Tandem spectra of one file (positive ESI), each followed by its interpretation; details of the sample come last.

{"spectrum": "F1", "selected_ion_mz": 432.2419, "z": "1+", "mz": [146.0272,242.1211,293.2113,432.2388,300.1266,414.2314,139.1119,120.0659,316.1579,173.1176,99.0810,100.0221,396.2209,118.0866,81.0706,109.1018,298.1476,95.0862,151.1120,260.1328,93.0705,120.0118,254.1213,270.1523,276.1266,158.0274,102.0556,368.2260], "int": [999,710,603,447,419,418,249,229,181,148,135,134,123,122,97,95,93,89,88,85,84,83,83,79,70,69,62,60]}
Likely formula C21H37NO6S ([M+H]+, ion C21H38NO6S+). Retention 6.2 min.
Fragment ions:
  81.0706: C6H9+
  93.0705: C7H9+
  95.0862: C7H11+
  99.0810: C6H11O+
  100.0221: C4H6NS+
  102.0556: C4H8NO2+
  109.1018: C8H13+
  118.0866: C5H12NO2+
  120.0118: C3H6NO2S+
  120.0659: C4H10NO3+
  139.1119: C9H15O+
  146.0272: C5H8NO2S+
  151.1120: C10H15O+
  158.0274: C6H8NO2S+
  173.1176: C9H17O3+
  242.1211: C12H20NO2S+
  254.1213: C13H20NO2S+
  260.1328: C12H22NO3S+
  270.1523: C14H24NO2S+
  276.1266: C12H22NO4S+
  293.2113: C18H29O3+
  298.1476: C15H24NO3S+
  300.1266: C14H22NO4S+
  316.1579: C15H26NO4S+
  368.2260: C20H34NO3S+ (CH2O2 + H2O lost)
  396.2209: C21H34NO4S+ (2 H2O lost)
  414.2314: C21H36NO5S+ (H2O lost)
  432.2388: C21H38NO6S+ precursor

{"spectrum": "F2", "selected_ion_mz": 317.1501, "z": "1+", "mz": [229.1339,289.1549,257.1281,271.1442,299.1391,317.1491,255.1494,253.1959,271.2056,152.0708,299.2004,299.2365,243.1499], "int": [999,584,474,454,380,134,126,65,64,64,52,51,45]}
The ion is C17H21N2O4+. Retention 6.2 min.
Fragment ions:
  152.0708: C8H10NO2+
  229.1339: C14H17N2O+ (C3H4O3 lost)
  243.1499: C15H19N2O+ (C2H2O3 lost)
  255.1494: C16H19N2O+ (CH2O3 lost)
  257.1281: C15H17N2O2+ (C2H4O2 lost)
  271.1442: C16H19N2O2+ (CH2O2 lost)
  289.1549: C16H21N2O3+ (CO lost)
  299.1391: C17H19N2O3+ (H2O lost)
  317.1491: C17H21N2O4+ precursor

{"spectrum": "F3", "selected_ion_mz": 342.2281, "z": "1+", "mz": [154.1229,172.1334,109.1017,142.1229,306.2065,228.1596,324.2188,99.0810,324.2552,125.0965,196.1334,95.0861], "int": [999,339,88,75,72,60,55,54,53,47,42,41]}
Likely formula C18H31NO5 ([M+H]+, ion C18H32NO5+). Retention 6.2 min.
Possible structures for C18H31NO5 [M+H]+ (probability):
  O=C(O)CCCCCCCC(=O)NCC1(CC(=O)O)CCCCC1 (in silico) 0.12
  not listed 0.88
Fragment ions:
  95.0861: C7H11+
  99.0810: C6H11O+
  109.1017: C8H13+
  125.0965: C8H13O+
  142.1229: C8H16NO+
  154.1229: C9H16NO+
  172.1334: C9H18NO2+
  196.1334: C11H18NO2+
  228.1596: C12H22NO3+
  306.2065: C18H28NO3+ (2 H2O lost)
  324.2188: C18H30NO4+ (H2O lost)

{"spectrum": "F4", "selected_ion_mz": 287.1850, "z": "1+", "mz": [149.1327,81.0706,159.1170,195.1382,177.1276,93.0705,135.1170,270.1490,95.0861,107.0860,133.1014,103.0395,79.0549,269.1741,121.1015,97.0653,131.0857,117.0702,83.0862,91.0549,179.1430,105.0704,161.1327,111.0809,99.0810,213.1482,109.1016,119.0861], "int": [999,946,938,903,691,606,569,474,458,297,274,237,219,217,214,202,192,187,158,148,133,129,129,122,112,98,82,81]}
The ion is C15H27O5+. Retention 6.3 min.
Fragment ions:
  79.0549: C6H7+
  81.0706: C6H9+
  83.0862: C6H11+
  91.0549: C7H7+
  93.0705: C7H9+
  95.0861: C7H11+
  97.0653: C6H9O+
  99.0810: C6H11O+
  103.0395: C4H7O3+
  105.0704: C8H9+
  107.0860: C8H11+
  109.1016: C8H13+
  111.0809: C7H11O+
  117.0702: C9H9+
  119.0861: C9H11+
  121.1015: C9H13+
  131.0857: C10H11+
  133.1014: C10H13+
  135.1170: C10H15+
  149.1327: C11H17+
  159.1170: C12H15+
  161.1327: C12H17+
  177.1276: C12H17O+
  179.1430: C12H19O+
  195.1382: C12H19O2+ (C3H8O3 lost)
  213.1482: C12H21O3+ (C3H6O2 lost)
  269.1741: C15H25O4+ (H2O lost)

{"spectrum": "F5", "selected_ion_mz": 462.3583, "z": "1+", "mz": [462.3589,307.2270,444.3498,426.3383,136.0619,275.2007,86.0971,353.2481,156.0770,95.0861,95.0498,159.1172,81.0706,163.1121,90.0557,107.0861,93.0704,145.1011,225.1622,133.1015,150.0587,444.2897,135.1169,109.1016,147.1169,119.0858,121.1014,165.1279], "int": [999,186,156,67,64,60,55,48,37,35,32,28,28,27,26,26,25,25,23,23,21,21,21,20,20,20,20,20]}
The ion is C28H48NO4+. Retention 6.4 min.
Fragment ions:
  81.0706: C6H9+
  86.0971: C5H12N+
  90.0557: C3H8NO2+
  93.0704: C7H9+
  95.0498: C6H7O+
  95.0861: C7H11+
  107.0861: C8H11+
  109.1016: C8H13+
  119.0858: C9H11+
  121.1014: C9H13+
  133.1015: C10H13+
  135.1169: C10H15+
  145.1011: C11H13+
  147.1169: C11H15+
  159.1172: C12H15+
  163.1121: C11H15O+
  165.1279: C11H17O+
  275.2007: C18H27O2+
  307.2270: C19H31O3+
  426.3383: C28H44NO2+ (2 H2O lost)
  444.3498: C28H46NO3+ (H2O lost)
  462.3589: C28H48NO4+ precursor

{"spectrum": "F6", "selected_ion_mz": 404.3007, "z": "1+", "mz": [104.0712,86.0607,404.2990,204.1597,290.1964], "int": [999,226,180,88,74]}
The ion is C21H42NO6+. This ion alone may not settle the call. Retention 6.4 min.
Fragment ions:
  86.0607: C4H8NO+
  104.0712: C4H10NO2+
  204.1597: C10H22NO3+
  290.1964: C14H28NO5+
  404.2990: C21H42NO6+ precursor

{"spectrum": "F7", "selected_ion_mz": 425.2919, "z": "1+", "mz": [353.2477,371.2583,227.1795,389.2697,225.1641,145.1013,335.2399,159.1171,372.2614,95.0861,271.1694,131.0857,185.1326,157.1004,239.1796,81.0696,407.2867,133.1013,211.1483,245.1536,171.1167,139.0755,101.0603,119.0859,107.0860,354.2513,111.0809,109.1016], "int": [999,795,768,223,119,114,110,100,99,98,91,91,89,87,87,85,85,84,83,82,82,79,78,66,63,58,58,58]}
Likely formula C24H40O6 ([M+H]+, ion C24H41O6+). Likely class: Steroids and steroid derivatives. Retention 6.4 min.
Possible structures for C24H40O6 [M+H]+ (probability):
  CC(CCC(=O)O)C1CCC2C3C(O)C(O)C4CC(O)CCC4(C)C3CC(O)C12C 0.17
  CC(CCC(=O)O)C1(O)CCC2C3C(O)CC4CC(O)CCC4(C)C3CC(O)C21C 0.12
  CC(CCC(=O)O)C1C(O)CC2C3C(O)CC4CC(O)CCC4(C)C3CC(O)C21C 0.08
  1beta-Hydroxycholic acid, CC(CCC(=O)O)C1CCC2C3C(O)CC4CC(O)CC(O)C4(C)C3CC(O)C12C 0.08
  not listed 0.55
Fragment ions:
  81.0696: C6H9+
  95.0861: C7H11+
  101.0603: C5H9O2+
  107.0860: C8H11+
  109.1016: C8H13+
  111.0809: C7H11O+
  119.0859: C9H11+
  131.0857: C10H11+
  133.1013: C10H13+
  139.0755: C8H11O2+
  145.1013: C11H13+
  159.1171: C12H15+
  171.1167: C13H15+
  185.1326: C14H17+
  211.1483: C16H19+
  225.1641: C17H21+
  227.1795: C17H23+
  353.2477: C24H33O2+ (H8O4 lost)
  371.2583: C24H35O3+ (3 H2O lost)
  389.2697: C24H37O4+ (2 H2O lost)

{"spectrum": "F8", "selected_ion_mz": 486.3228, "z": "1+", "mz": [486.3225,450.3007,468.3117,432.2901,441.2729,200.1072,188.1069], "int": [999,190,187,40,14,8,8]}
The ion is C29H44NO5+. Retention 6.5 min.
Fragment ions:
  188.1069: C12H14NO+
  200.1072: C13H14NO+
  432.2901: C29H38NO2+ (3 H2O lost)
  450.3007: C29H40NO3+ (2 H2O lost)
  468.3117: C29H42NO4+ (H2O lost)
  486.3225: C29H44NO5+ precursor

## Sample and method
Source: Mus musculus
Mass spectrometer: Q Exactive
Preparation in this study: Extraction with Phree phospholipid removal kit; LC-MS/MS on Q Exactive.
Study design: Non-targeted metabolomics of mouse fecal and plasma samples from a prebiotic (inulin) feeding study.
Sample metadata: treatment: inulin prebiotic; extract: Phree phospholipid removal kit; material: feces
Project: Plasma and Fecal Samples
Keywords: metabolomics, plasma
